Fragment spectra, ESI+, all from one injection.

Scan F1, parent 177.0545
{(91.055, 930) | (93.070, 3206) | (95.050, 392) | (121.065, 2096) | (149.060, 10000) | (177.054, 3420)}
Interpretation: Ion formula C10H9O3+; adduct and structure open. Estimated probability 1.00. RT 3.4 min.
Annotated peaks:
177.054 C10H9O3+ precursor
149.060 C9H9O2+ loss of CO
121.065 C8H9O+ loss of C2O2
93.070 C7H9+ loss of C3O3
91.055 C7H7+ loss of C3H2O3

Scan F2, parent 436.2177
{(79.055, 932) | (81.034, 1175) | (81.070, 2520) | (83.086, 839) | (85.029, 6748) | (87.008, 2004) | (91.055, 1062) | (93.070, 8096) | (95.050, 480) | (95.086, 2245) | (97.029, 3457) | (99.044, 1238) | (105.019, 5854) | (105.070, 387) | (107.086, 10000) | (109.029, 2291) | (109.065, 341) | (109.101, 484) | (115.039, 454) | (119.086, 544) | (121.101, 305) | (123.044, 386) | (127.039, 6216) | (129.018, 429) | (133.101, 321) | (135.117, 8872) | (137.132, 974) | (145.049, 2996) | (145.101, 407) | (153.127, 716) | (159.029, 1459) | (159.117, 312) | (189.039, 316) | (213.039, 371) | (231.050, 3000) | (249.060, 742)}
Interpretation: Likely formula C19H30O10 ([M+NH4]+, ion C19H34NO10+). Estimated probability 0.99. RT 3.4 min.
Annotated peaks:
231.050 C9H11O7+
159.029 C6H7O5+
153.127 C10H17O+
145.101 C11H13+
145.049 C6H9O4+
137.132 C10H17+
135.117 C10H15+
129.018 C5H5O4+
127.039 C6H7O3+
119.086 C9H11+
115.039 C5H7O3+
109.101 C8H13+
109.029 C6H5O2+
107.086 C8H11+
105.019 C3H5O4+
99.044 C5H7O2+
97.029 C5H5O2+
95.086 C7H11+
95.050 C6H7O+
93.070 C7H9+
91.055 C7H7+
87.008 C3H3O3+
85.029 C4H5O2+
83.086 C6H11+
81.070 C6H9+
81.034 C5H5O+
79.055 C6H7+
Candidates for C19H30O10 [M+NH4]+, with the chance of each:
CC(C)C1=CC(OC2OC(COC(=O)CC(=O)O)C(O)C(O)C2O)C(C)(O)CC1, p=0.11
CC(C)C1=C(OC2OC(COC(=O)CC(=O)O)C(O)C(O)C2O)CC(C)(O)CC1, p=0.04
other, p=0.85

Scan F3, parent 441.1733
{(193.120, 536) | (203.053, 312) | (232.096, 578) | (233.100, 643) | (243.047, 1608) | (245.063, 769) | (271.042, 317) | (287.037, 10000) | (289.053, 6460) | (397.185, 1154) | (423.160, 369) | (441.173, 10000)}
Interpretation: Likely formula C19H30O10 ([M+Na]+, ion C19H30NaO10+). Estimated probability 0.99. RT 3.4 min.
Annotated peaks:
441.173 C19H30NaO10+ precursor
397.185 C18H30NaO8+ loss of CO2
289.053 C9H14NaO9+ loss of C10H16O
287.037 C9H12NaO9+ loss of C10H18O
245.063 C8H14NaO7+ loss of C11H16O3
243.047 C8H12NaO7+ loss of C11H18O3
233.100 C8H18NaO6+
193.120 C10H18NaO2+

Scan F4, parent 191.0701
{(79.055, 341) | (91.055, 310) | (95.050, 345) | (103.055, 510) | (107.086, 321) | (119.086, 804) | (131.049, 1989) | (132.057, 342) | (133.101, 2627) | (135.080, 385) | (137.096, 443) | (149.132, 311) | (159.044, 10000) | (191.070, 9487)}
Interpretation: Ion formula C11H11O3+; adduct and structure open. Estimated probability 1.00. RT 3.4 min.
Annotated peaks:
191.070 C11H11O3+ precursor
159.044 C10H7O2+ loss of CH4O
131.049 C9H7O+ loss of C2H4O2
119.086 C9H11+ loss of C2O3
103.055 C8H7+ loss of C3H4O3

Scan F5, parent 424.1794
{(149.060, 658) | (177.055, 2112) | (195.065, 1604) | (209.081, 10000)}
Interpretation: Likely formula C17H26O11 ([M+NH4]+, ion C17H30NO11+). Estimated probability 0.99. RT 3.5 min.
Annotated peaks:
209.081 C11H13O4+
195.065 C10H11O4+
177.055 C10H9O3+
149.060 C9H9O2+
Candidates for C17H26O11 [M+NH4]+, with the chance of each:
Ipolamiide, COC(=O)C1=COC(OC2OC(CO)C(O)C(O)C2O)C2C(C)(O)CCC12O, p=0.29
5,9-epi-penstemoside, COC(=O)C1=COC(OC2OC(CO)C(O)C(O)C2O)C2C(C)CC(O)C12O, p=0.06
Shanzhiside methyl ester, COC(=O)C1=COC(OC2OC(CO)C(O)C(O)C2O)C2C1C(O)CC2(C)O, p=0.06
other, p=0.59

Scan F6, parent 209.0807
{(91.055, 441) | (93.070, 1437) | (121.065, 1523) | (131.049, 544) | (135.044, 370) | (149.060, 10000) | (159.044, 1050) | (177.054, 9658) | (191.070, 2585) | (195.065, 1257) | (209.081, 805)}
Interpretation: Ion formula C11H13O4+; adduct and structure open. May be an in-source fragment. Estimated probability 1.00. RT 3.5 min.
Annotated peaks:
209.081 C11H13O4+ precursor
195.065 C10H11O4+ loss of CH2
191.070 C11H11O3+ loss of H2O
177.054 C10H9O3+ loss of CH4O
159.044 C10H7O2+ loss of CH6O2
149.060 C9H9O2+ loss of C2H4O2
131.049 C9H7O+ loss of C2H6O3
121.065 C8H9O+ loss of C3H4O3
93.070 C7H9+ loss of C4H4O4
91.055 C7H7+ loss of C4H6O4

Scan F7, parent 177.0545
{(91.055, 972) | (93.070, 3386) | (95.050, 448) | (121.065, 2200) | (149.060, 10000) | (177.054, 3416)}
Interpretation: Ion formula C10H9O3+; adduct and structure open. Estimated probability 1.00. RT 3.5 min.
Annotated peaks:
177.054 C10H9O3+ precursor
149.060 C9H9O2+ loss of CO
121.065 C8H9O+ loss of C2O2
95.050 C6H7O+ loss of C4H2O2
93.070 C7H9+ loss of C3O3
91.055 C7H7+ loss of C3H2O3

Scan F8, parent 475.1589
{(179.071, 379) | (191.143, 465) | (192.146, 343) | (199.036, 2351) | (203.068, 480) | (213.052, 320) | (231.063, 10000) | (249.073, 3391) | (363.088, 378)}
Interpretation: Ion formula C22H28NaO10+; adduct and structure open. Estimated probability 0.98. RT 3.5 min.
Annotated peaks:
249.073 C11H14NaO5+
231.063 C11H12NaO4+
203.068 C10H12NaO3+
199.036 C10H8NaO3+
191.143 C13H19O+
Candidates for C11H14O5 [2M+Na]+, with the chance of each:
Genipin, COC(=O)C1=COC(O)C2C(CO)=CCC12, p=0.30
other, p=0.70

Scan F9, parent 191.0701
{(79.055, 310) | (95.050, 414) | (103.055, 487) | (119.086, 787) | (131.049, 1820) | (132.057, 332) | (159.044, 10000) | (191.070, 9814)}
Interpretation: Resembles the [M+H-H2O]+ spectrum of Sinapyl alcohol (COc1cc(C=CCO)cc(OC)c1O, m/z 193.0859); the precursor differs by -H2. Ion formula C11H11O3+. The scaffold is a hypothesis. Co-elutes with F6, which gives this ion as a fragment: possibly formed in the source. RT 3.5 min.
Annotated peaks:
191.070 C11H11O3+ precursor
159.044 C10H7O2+ loss of CH4O
131.049 C9H7O+ loss of C2H4O2
119.086 C9H11+ loss of C2O3
103.055 C8H7+ loss of C3H4O3
95.050 C6H7O+ loss of C5H4O2
79.055 C6H7+ loss of C5H4O3

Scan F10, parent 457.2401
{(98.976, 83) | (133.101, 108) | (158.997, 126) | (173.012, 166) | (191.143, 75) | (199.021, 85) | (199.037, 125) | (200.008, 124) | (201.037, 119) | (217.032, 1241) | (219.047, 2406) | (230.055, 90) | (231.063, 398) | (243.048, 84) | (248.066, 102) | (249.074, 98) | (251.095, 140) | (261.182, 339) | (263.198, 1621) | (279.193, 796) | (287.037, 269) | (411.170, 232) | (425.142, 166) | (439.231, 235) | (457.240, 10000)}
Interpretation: Likely formula C21H38O9 ([M+Na]+, ion C21H38NaO9+). Estimated probability 0.98. RT 3.5 min.
Annotated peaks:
457.240 C21H38NaO9+ precursor
439.231 C21H36NaO8+ loss of H2O
287.037 C9H12NaO9+ loss of C12H26
279.193 C15H28NaO3+ loss of C6H10O6
263.198 C15H28NaO2+ loss of C6H10O7
261.182 C15H26NaO2+ loss of C6H12O7
219.047 C6H12NaO7+
217.032 C6H10NaO7+
201.037 C6H10NaO6+
133.101 C10H13+

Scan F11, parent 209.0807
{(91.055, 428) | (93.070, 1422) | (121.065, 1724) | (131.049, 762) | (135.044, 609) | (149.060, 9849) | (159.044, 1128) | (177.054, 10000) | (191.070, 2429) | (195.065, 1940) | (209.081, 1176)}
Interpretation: Ion formula C11H13O4+; adduct and structure open. Estimated probability 1.00. RT 3.6 min.
Annotated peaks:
209.081 C11H13O4+ precursor
195.065 C10H11O4+ loss of CH2
191.070 C11H11O3+ loss of H2O
177.054 C10H9O3+ loss of CH4O
159.044 C10H7O2+ loss of CH6O2
149.060 C9H9O2+ loss of C2H4O2
135.044 C8H7O2+ loss of C3H6O2
131.049 C9H7O+ loss of C2H6O3
121.065 C8H9O+ loss of C3H4O3
93.070 C7H9+ loss of C4H4O4
91.055 C7H7+ loss of C4H6O4

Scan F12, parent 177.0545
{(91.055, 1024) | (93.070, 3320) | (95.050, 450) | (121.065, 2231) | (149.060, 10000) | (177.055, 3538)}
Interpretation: Ion formula C10H9O3+; adduct and structure open. Estimated probability 1.00. RT 3.6 min.
Annotated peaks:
177.055 C10H9O3+ precursor
149.060 C9H9O2+ loss of CO
121.065 C8H9O+ loss of C2O2
95.050 C6H7O+ loss of C4H2O2
93.070 C7H9+ loss of C3O3
91.055 C7H7+ loss of C3H2O3

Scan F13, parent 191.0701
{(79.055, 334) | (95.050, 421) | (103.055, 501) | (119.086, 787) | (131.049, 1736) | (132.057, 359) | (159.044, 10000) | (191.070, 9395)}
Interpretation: Level 3: related to the [M+H-H2O]+ ion of Sinapyl alcohol, COc1cc(C=CCO)cc(OC)c1O, with -H2 (-2.0157 Da). Ion formula C11H11O3+. The formula is firmer than the structure. Co-elutes with F11, which gives this ion as a fragment: possibly formed in the source. RT 3.6 min.
Annotated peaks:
191.070 C11H11O3+ precursor
159.044 C10H7O2+ loss of CH4O
131.049 C9H7O+ loss of C2H4O2
119.086 C9H11+ loss of C2O3
103.055 C8H7+ loss of C3H4O3
95.050 C6H7O+ loss of C5H4O2
79.055 C6H7+ loss of C5H4O3

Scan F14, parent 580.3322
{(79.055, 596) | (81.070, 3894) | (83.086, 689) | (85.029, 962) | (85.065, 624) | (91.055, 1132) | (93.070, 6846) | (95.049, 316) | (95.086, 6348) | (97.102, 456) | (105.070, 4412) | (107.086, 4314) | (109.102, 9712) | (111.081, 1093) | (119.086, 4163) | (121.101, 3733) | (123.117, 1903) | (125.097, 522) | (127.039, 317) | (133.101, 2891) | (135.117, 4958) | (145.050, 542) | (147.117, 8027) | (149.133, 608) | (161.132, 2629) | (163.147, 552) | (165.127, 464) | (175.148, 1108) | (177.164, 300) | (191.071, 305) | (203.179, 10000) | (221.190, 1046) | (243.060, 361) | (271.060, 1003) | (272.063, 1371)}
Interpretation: Likely formula C27H46O12 ([M+NH4]+, ion C27H50NO12+). Likely class: Prenol lipids. Estimated probability 0.99. RT 3.6 min.
Annotated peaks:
271.060 C15H11O5+
221.190 C15H25O+
203.179 C15H23+
175.148 C13H19+
165.127 C11H17O+
161.132 C12H17+
149.133 C11H17+
147.117 C11H15+
145.050 C6H9O4+
135.117 C10H15+
133.101 C10H13+
125.097 C8H13O+
123.117 C9H15+
121.101 C9H13+
119.086 C9H11+
111.081 C7H11O+
109.102 C8H13+
107.086 C8H11+
105.070 C8H9+
97.102 C7H13+
95.086 C7H11+
93.070 C7H9+
91.055 C7H7+
85.065 C5H9O+
85.029 C4H5O2+
83.086 C6H11+
81.070 C6H9+
79.055 C6H7+

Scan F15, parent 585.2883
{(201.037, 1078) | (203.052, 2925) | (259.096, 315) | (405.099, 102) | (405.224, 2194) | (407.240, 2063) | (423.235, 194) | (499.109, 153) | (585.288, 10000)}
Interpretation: Likely formula C27H46O12 ([M+Na]+, ion C27H46NaO12+). Likely class: Prenol lipids. Estimated probability 0.98. RT 3.7 min.
Annotated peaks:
585.288 C27H46NaO12+ precursor
423.235 C21H36NaO7+ loss of C6H10O5
407.240 C21H36NaO6+ loss of C6H10O6
405.224 C21H34NaO6+ loss of C6H12O6
259.096 C15H15O4+
203.052 C6H12NaO6+
201.037 C6H10NaO6+

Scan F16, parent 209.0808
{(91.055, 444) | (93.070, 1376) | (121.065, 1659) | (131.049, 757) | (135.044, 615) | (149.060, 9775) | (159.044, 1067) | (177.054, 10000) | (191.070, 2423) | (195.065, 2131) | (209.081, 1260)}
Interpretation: Ion formula C11H13O4+; adduct and structure open. Estimated probability 1.00. RT 3.7 min.
Annotated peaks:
209.081 C11H13O4+ precursor
195.065 C10H11O4+ loss of CH2
191.070 C11H11O3+ loss of H2O
177.054 C10H9O3+ loss of CH4O
159.044 C10H7O2+ loss of CH6O2
149.060 C9H9O2+ loss of C2H4O2
135.044 C8H7O2+ loss of C3H6O2
131.049 C9H7O+ loss of C2H6O3
121.065 C8H9O+ loss of C3H4O3
93.070 C7H9+ loss of C4H4O4
91.055 C7H7+ loss of C4H6O4

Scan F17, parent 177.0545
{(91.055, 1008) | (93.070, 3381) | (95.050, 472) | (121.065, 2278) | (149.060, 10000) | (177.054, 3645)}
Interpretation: Ion formula C10H9O3+; adduct and structure open. Estimated probability 1.00. RT 3.7 min.
Annotated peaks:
177.054 C10H9O3+ precursor
149.060 C9H9O2+ loss of CO
121.065 C8H9O+ loss of C2O2
95.050 C6H7O+ loss of C4H2O2
93.070 C7H9+ loss of C3O3
91.055 C7H7+ loss of C3H2O3

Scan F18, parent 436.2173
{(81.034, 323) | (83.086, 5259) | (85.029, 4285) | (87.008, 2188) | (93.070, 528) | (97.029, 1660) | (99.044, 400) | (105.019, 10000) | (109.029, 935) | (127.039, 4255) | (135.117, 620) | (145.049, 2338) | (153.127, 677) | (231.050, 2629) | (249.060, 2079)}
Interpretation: Likely formula C19H30O10 ([M+NH4]+, ion C19H34NO10+). Estimated probability 1.00. RT 3.7 min.
Annotated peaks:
249.060 C9H13O8+ loss of C10H21NO2
231.050 C9H11O7+
153.127 C10H17O+
145.049 C6H9O4+
135.117 C10H15+
127.039 C6H7O3+
109.029 C6H5O2+
105.019 C3H5O4+
99.044 C5H7O2+
97.029 C5H5O2+
93.070 C7H9+
87.008 C3H3O3+
85.029 C4H5O2+
83.086 C6H11+
Candidates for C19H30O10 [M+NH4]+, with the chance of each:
CC(C)C1=C(OC2OC(COC(=O)CC(=O)O)C(O)C(O)C2O)CC(C)(O)CC1, p=0.15
CC(C)C1=CC(OC2OC(COC(=O)CC(=O)O)C(O)C(O)C2O)C(C)(O)CC1, p=0.15
other, p=0.70

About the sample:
Source: Stachytarpheta cayennensis
MS platform: Q Exactive
Preparation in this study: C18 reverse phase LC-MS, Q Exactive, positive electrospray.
Material: plant
Latitude and longitude as deposited: 21.62 N, 158.02 W
Extract: methanol-water (4:1)
Method: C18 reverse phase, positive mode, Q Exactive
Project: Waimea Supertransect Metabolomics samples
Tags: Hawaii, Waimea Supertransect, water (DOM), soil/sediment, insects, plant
